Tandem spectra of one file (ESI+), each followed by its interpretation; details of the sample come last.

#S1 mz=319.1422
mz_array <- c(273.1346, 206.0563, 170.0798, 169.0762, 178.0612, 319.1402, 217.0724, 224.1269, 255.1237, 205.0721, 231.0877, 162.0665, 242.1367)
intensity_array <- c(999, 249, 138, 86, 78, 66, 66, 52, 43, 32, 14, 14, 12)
label <- c("C14H17N4O2+ loss of CH2O2", "C9H8N3O3+", "C6H10N4O2+•", "C11H9N2+", "C8H8N3O2+", "C15H19N4O4+ precursor", "C10H9N4O2+", NA, "C14H15N4O+ loss of CH2O2 + H2O", NA, NA, NA, NA)
Best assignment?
C15H19N4O4+; most likely C15H18N4O4 as [M+H]+. No structure assigned. Class: Carboxylic acids and derivatives. Confidence 0.95. Eluted at 35.8 min.
Possible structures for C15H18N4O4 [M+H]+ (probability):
CCC(C)C(NC(=O)c1ccc2nc(C)[nH]c(=O)c2n1)C(=O)O (in silico), p=0.15
something else, p=0.85

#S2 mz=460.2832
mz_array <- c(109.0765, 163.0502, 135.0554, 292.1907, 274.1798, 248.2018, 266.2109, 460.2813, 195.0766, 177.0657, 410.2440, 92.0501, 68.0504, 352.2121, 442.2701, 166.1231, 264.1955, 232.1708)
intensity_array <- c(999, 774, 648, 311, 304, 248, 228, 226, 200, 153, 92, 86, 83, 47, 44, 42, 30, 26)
label <- c("C6H9N2+", "C8H7N2O2+", "C7H7N2O+", "C17H26NO3+", "C17H24NO2+", "C16H26NO+", "C16H28NO2+", "C25H38N3O5+ precursor", "C9H11N2O3+", "C9H9N2O2+", "C24H32N3O3+ loss of CH6O2", "C6H6N+", "C4H6N+", "C19H30NO5+", "C25H36N3O4+ loss of H2O", "C10H16NO+", NA, NA)
Best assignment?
The ion is C25H38N3O5+. Confidence 0.96. Eluted at 35.8 min.

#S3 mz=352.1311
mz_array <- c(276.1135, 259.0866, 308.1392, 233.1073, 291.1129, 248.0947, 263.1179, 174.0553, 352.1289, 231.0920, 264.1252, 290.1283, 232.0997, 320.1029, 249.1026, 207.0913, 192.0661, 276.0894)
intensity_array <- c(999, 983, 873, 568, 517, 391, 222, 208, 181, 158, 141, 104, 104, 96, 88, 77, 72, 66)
label <- c("C17H14N3O+ loss of C2H4O3", "C17H11N2O+ loss of C2H7NO3", "C18H18N3O2+ loss of CO2", "C16H13N2+", "C18H15N2O2+ loss of CH3NO2", "C16H12N2O+•", "C17H15N2O+ loss of C2H3NO3", "C10H8NO2+", "C19H18N3O4+ precursor", "C16H11N2+", NA, "C18H16N3O+ loss of CH2O3", "C16H12N2+•", "C18H14N3O3+ loss of CH4O", "C16H13N2O+", "C14H11N2+", "C10H10NO3+", NA)
Which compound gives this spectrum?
The ion is C19H18N3O4+. Confidence 0.97. Eluted at 36.2 min.

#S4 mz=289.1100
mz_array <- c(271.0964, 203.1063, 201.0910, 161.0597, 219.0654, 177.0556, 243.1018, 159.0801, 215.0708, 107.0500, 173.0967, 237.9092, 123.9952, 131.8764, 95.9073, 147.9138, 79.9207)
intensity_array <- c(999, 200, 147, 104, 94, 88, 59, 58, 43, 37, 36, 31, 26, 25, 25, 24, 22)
label <- c("C16H15O4+ loss of H2O", "C13H15O2+ loss of C3H2O3", "C13H13O2+ loss of C3H4O3", "C10H9O2+", "C12H11O4+ loss of C4H6O", "C10H9O3+", "C15H15O3+ loss of CH2O2", "C11H11O+", "C13H11O3+ loss of C3H6O2", NA, NA, NA, NA, NA, NA, NA, NA)
What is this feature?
C16H17O5+; most likely C16H16O5 as [M+H]+. No structure assigned. Confidence 0.99. Eluted at 34.6 min.

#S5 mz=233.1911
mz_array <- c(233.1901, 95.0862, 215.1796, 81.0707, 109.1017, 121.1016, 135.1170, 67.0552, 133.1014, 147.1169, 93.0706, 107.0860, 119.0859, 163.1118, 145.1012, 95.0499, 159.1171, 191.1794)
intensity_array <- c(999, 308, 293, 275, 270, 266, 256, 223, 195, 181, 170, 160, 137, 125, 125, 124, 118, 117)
label <- c("C16H25O+ precursor", "C7H11+", "C16H23+ loss of H2O", "C6H9+", "C8H13+", "C9H13+", "C10H15+ loss of C6H10O", "C5H7+", "C10H13+", "C11H15+ loss of C5H10O", "C7H9+", "C8H11+", "C9H11+", "C11H15O+ loss of C5H10", "C11H13+ loss of C5H12O", "C6H7O+", "C12H15+ loss of C4H10O", "C14H23+ loss of C2H2O")
What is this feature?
The ion is C16H25O+. Confidence 1.00. Eluted at 34.6 min.

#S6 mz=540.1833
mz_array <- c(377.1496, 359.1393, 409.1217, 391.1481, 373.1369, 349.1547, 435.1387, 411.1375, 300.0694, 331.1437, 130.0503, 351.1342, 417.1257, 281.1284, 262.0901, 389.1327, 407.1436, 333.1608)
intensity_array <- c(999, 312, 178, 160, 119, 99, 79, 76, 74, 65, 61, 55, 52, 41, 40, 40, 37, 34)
label <- c("C22H21N2O4+", "C22H19N2O3+", NA, "C23H23N2O2S+", "C23H21N2OS+", "C21H21N2O3+", "C24H23N2O4S+", "C22H23N2O4S+", "C16H14NO3S+", "C21H19N2O2+", "C5H8NO3+", "C20H19N2O4+", NA, "C17H17N2O2+", "C14H16NO2S+", NA, NA, NA)
Annotation?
C27H30N3O7S+; most likely C27H29N3O7S as [M+H]+. No structure assigned. Confidence 0.95. Eluted at 35.0 min.

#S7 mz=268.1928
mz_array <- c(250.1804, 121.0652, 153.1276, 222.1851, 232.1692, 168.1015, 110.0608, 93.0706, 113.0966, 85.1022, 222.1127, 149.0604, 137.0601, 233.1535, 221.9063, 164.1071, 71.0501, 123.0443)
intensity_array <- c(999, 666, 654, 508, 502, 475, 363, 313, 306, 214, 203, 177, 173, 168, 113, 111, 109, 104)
label <- c("C15H24NO2+ loss of H2O", "C8H9O+", "C10H17O+", "C14H24NO+ loss of CH2O2", "C15H22NO+ loss of 2 H2O", "C9H14NO2+", "C6H8NO+", "C7H9+", "C7H13O+", "C6H13+", NA, NA, "C8H9O2+", "C15H21O2+ loss of H2O + NH3", NA, "C10H14NO+", "C4H7O+", "C7H7O2+")
What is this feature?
The ion is C15H26NO3+. Confidence 1.00. Eluted at 35.5 min.

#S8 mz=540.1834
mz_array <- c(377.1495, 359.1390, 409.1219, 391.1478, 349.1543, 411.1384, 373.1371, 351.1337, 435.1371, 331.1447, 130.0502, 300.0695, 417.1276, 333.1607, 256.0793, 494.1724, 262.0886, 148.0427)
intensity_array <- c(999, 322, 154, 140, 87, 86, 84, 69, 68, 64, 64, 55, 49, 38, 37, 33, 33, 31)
label <- c("C22H21N2O4+", "C22H19N2O3+", "C22H21N2O4S+", "C23H23N2O2S+", "C21H21N2O3+", "C22H23N2O4S+", "C23H21N2OS+", "C20H19N2O4+", NA, "C21H19N2O2+", "C5H8NO3+", "C16H14NO3S+", "C24H21N2O3S+", NA, NA, NA, NA, NA)
Best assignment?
C27H30N3O7S+; most likely C27H29N3O7S as [M+H]+. No structure assigned. Confidence 0.95. Eluted at 36.0 min.

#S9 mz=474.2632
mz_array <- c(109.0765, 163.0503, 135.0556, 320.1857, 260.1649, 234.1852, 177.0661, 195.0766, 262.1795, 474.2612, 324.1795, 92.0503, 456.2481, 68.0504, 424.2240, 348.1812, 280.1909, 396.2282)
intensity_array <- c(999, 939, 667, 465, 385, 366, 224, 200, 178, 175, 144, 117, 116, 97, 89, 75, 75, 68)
label <- c("C6H9N2+", "C8H7N2O2+", "C7H7N2O+", "C18H26NO4+", "C16H22NO2+", "C15H24NO+", "C9H9N2O2+", "C9H11N2O3+", "C16H24NO2+", "C25H36N3O6+ precursor", NA, "C6H6N+", "C25H34N3O5+ loss of H2O", "C4H6N+", "C24H30N3O4+ loss of CH6O2", "C19H26NO5+", "C16H26NO3+", "C23H30N3O3+ loss of C2H6O3")
Annotation?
C25H36N3O6+; most likely C25H35N3O6 as [M+H]+. No structure assigned. Confidence 0.95. Eluted at 35.0 min.

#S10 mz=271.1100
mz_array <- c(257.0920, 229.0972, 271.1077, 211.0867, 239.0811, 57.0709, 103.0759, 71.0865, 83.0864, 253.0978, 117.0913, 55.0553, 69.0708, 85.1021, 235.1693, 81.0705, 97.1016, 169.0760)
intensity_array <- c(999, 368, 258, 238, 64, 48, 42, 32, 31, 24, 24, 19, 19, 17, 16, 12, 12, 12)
label <- c("C14H13N2O3+ loss of CH2", "C13H13N2O2+ loss of C2H2O", "C15H15N2O3+ precursor", "C13H11N2O+ loss of C2H4O2", "C14H11N2O2+ loss of CH4O", "C4H9+", NA, NA, NA, NA, NA, NA, NA, NA, NA, NA, NA, NA)
What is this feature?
C15H15N2O3+; most likely C15H14N2O3 as [M+H]+. No structure assigned. Confidence 0.99. Eluted at 36.1 min.
Possible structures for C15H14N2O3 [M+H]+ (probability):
Sphecoline C, COC(=O)c1cc2c([nH]c3ccccc32)c(C(C)O)n1, p=0.14
COC(=O)c1cc2c([nH]c3ccccc32)c(CCO)n1 (in silico), p=0.04
something else, p=0.82

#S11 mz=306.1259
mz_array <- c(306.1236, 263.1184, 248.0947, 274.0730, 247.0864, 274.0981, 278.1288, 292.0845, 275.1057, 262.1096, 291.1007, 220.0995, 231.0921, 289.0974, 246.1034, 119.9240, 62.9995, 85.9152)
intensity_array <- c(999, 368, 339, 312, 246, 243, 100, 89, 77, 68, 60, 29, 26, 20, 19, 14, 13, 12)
label <- c("C18H16N3O2+ precursor", "C17H15N2O+ loss of HNCO", "C16H12N2O+•", "C17H10N2O2+•", "C16H11N2O+ loss of C2H5NO", "C17H12N3O+ loss of CH4O", "C17H16N3O+ loss of CO", NA, "C17H13N3O+•", "C17H14N2O+•", "C17H13N3O2+•", NA, "C16H11N2+ loss of C2H5NO2", "C18H13N2O2+ loss of NH3", "C16H12N3+ loss of C2H4O2", NA, NA, NA)
Annotation?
C18H16N3O2+; most likely C18H15N3O2 as [M+H]+. No structure assigned. Confidence 0.77. Eluted at 35.4 min.

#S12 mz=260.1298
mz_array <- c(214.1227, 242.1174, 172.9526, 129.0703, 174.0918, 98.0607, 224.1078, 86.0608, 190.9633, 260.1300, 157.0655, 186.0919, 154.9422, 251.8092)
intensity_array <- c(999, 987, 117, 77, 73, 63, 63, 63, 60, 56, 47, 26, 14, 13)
label <- c("C14H16NO+ loss of CH2O2", "C15H16NO2+ loss of H2O", NA, "C10H9+", "C11H12NO+ loss of C4H6O2", "C5H8NO+", "C15H14NO+ loss of 2 H2O", "C4H8NO+", NA, "C15H18NO3+ precursor", "C11H9O+", NA, NA, NA)
What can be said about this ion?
C15H18NO3+; most likely C15H17NO3 as [M+H]+. No structure assigned. Confidence 0.89. Eluted at 36.1 min.

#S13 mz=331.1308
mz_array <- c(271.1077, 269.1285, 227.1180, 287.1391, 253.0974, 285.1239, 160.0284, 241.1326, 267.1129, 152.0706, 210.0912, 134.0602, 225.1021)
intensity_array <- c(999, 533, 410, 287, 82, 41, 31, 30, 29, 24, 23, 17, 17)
label <- c("C15H15N2O3+ loss of C2H4O2", "C16H17N2O2+ loss of CH2O3", "C14H15N2O+", "C16H19N2O3+ loss of CO2", "C15H13N2O2+ loss of C2H6O3", "C16H17N2O3+ loss of CH2O2", NA, NA, NA, NA, NA, NA, NA)
Identity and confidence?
C17H19N2O5+; most likely C17H18N2O5 as [M+H]+. No structure assigned. Confidence 0.93. Eluted at 35.0 min.

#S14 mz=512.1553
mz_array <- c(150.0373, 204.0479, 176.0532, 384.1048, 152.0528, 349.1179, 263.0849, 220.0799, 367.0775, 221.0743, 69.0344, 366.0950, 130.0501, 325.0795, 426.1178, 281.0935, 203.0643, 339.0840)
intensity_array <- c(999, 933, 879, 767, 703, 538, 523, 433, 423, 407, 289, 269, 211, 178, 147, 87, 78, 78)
label <- c("C8H8NS+", "C11H10NOS+", "C10H10NS+", "C16H22N3O4S2+", "C8H10NS+", "C20H17N2O4+", NA, "C12H14NOS+", NA, "C11H13N2OS+", "C4H5O+", "C16H20N3O3S2+", "C5H8NO3+", "C12H21O6S2+", NA, "C16H13N2O3+", "C11H11N2S+", "C15H19N2O3S2+")
Annotation?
C22H30N3O7S2+; most likely C22H29N3O7S2 as [M+H]+. No structure assigned. Confidence 0.93. Eluted at 34.9 min.

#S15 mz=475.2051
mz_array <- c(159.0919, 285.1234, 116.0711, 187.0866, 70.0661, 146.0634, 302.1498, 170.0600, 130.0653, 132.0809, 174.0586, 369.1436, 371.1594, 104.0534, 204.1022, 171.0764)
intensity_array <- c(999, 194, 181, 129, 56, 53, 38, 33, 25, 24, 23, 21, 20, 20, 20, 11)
label <- c("C10H11N2+", NA, "C5H10NO2+", "C11H11N2O+", "C4H8N+", "C6H12NOS+", NA, NA, NA, NA, NA, NA, NA, NA, NA, NA)
Annotation?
C23H31N4O5S+; most likely C23H30N4O5S as [M+H]+. No structure assigned. Class: Carboxylic acids and derivatives. Confidence 0.97. Eluted at 34.9 min.
Possible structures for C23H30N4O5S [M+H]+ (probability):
CSCCC(NC(C)=O)C(=O)NC(Cc1c[nH]c2ccccc12)C(=O)N1CCCC1C(=O)O (in silico), p=0.22
something else, p=0.78

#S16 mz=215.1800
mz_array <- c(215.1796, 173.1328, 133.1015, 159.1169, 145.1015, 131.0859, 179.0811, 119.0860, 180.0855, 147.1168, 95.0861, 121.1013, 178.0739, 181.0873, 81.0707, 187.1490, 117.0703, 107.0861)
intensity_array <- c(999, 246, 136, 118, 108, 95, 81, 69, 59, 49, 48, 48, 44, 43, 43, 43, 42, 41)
label <- c("C16H23+ precursor", "C13H17+ loss of C3H6", "C10H13+ loss of C6H10", "C12H15+ loss of C4H8", "C11H13+ loss of C5H10", "C10H11+ loss of C6H12", NA, "C9H11+ loss of C7H12", NA, "C11H15+ loss of C5H8", "C7H11+", "C9H13+ loss of C7H10", NA, NA, "C6H9+", "C14H19+ loss of C2H4", "C9H9+ loss of C7H14", "C8H11+")
What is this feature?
The ion is C16H23+. Confidence 1.00. Eluted at 34.6 min.

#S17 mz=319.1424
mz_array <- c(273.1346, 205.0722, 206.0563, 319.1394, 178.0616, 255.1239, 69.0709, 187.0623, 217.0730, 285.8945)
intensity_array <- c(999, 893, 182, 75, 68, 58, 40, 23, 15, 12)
label <- c("C14H17N4O2+ loss of CH2O2", "C9H9N4O2+", "C9H8N3O3+", "C15H19N4O4+ precursor", "C8H8N3O2+", "C14H15N4O+ loss of CH2O2 + H2O", "C5H9+", NA, NA, NA)
Best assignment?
C15H19N4O4+; most likely C15H18N4O4 as [M+H]+. No structure assigned. Confidence 0.99. Eluted at 35.3 min.
Possible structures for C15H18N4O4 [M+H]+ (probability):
CCC(C)C(NC(=O)c1ccc2nc(C)[nH]c(=O)c2n1)C(=O)O (in silico), p=0.15
something else, p=0.85

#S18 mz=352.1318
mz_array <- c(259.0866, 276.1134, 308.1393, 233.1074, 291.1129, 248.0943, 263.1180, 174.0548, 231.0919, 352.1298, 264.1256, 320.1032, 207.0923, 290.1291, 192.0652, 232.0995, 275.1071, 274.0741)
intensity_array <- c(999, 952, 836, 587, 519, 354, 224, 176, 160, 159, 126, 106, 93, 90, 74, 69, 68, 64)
label <- c("C17H11N2O+ loss of C2H7NO3", "C17H14N3O+ loss of C2H4O3", "C18H18N3O2+ loss of CO2", "C16H13N2+", "C18H15N2O2+ loss of CH3NO2", "C16H12N2O+•", "C17H15N2O+ loss of C2H3NO3", "C10H8NO2+", "C16H11N2+", "C19H18N3O4+ precursor", "C17H16N2O+•", "C18H14N3O3+ loss of CH4O", "C14H11N2+", "C18H16N3O+ loss of CH2O3", "C10H10NO3+", NA, NA, NA)
Which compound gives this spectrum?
The ion is C19H18N3O4+. Confidence 0.97. Eluted at 35.4 min.

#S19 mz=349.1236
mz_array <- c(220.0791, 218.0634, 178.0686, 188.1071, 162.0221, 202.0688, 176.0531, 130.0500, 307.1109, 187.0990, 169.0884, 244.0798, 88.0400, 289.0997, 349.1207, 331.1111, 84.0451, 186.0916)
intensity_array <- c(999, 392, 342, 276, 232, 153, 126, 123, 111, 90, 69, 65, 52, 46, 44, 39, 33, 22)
label <- c("C12H14NOS+", "C12H12NOS+", "C10H12NS+", "C12H14NO+", "C5H8NO3S+", "C12H12NS+", "C10H10NS+", "C5H8NO3+", "C15H19N2O3S+ loss of C2H2O", NA, NA, "C14H14NOS+", "C3H6NO2+", "C15H17N2O2S+ loss of C2H4O2", "C17H21N2O4S+ precursor", NA, NA, NA)
Annotation?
C17H21N2O4S+; most likely C17H20N2O4S as [M+H]+. No structure assigned. Confidence 0.92. Eluted at 35.9 min.

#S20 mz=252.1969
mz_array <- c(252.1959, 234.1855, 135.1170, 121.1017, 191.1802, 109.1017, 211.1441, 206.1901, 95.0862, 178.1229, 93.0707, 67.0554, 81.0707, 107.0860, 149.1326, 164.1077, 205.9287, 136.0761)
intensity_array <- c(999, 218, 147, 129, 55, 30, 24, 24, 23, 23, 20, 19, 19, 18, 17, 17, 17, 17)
label <- c("C15H26NO2+ precursor", "C15H24NO+ loss of H2O", "C10H15+", "C9H13+", "C14H23+ loss of CH3NO2", "C8H13+", NA, "C14H24N+ loss of CH2O2", "C7H11+", "C11H16NO+ loss of C4H10O", "C7H9+", NA, "C6H9+", "C8H11+", "C11H17+", "C10H14NO+ loss of C5H12O", NA, "C8H10NO+")
Best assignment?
The ion is C15H26NO2+. Confidence 1.00. Eluted at 34.7 min.

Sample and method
Organism or sample type: Streptomyces coelicolor
Acquired on: Diones UltiMate 3000
Preparation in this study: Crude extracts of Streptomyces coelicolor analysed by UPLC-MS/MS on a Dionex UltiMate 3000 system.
Dataset: Streptomyces data August 2019
Repository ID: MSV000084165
